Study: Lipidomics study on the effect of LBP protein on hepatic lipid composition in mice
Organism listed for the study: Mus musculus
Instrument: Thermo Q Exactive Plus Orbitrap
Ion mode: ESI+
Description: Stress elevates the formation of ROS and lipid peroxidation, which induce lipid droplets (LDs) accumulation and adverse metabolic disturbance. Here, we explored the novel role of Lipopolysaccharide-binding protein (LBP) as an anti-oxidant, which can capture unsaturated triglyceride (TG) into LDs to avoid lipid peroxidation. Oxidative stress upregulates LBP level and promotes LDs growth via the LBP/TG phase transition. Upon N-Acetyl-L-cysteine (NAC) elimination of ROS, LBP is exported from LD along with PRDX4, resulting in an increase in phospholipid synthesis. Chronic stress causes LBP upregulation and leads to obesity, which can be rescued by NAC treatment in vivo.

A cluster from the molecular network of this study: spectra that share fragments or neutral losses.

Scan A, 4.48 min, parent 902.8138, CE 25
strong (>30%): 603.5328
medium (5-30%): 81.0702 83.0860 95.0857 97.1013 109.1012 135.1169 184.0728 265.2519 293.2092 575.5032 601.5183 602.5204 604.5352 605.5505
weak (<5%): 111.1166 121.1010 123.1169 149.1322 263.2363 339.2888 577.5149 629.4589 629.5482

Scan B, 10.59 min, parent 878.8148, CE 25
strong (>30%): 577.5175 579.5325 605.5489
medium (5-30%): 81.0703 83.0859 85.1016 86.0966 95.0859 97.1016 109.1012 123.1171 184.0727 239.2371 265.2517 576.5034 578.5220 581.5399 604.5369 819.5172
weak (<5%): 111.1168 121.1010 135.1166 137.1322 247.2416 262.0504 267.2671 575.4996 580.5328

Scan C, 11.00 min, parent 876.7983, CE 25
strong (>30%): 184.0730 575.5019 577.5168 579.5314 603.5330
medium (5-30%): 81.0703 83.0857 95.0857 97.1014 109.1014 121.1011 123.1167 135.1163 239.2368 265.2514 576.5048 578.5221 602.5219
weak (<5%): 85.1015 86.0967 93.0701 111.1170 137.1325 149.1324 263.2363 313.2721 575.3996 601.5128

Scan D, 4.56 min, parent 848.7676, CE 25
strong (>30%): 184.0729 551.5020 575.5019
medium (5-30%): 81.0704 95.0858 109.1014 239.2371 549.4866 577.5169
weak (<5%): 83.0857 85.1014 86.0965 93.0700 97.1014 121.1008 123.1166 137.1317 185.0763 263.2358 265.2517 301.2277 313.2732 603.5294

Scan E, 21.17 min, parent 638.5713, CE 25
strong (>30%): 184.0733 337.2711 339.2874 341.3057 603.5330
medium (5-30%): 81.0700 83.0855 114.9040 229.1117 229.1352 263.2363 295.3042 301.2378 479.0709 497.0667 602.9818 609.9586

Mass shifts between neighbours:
B = C +H2 (2.0165)
A = B +C2 (23.9990)
C = D +C2H4 (28.0307)
C = E +C16H30O (238.2270)

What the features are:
B: Level 3: TG 52:1 | C55H104O6 | [M+NH4]+.
C: triacylglycerol; TG 52:2; C55H102O6; [M+NH4]+.
A: Lipid: TG 54:3 (C57H104O6, [M+NH4]+). Sum composition; the individual chains are not resolved.
D: [M+NH4]+ of TG 50:2, C53H98O6 (rule-based lipid annotation).
E: DG 36:2, C39H72O5, [M+NH4]+; diacylglycerol by its class-specific fragments.
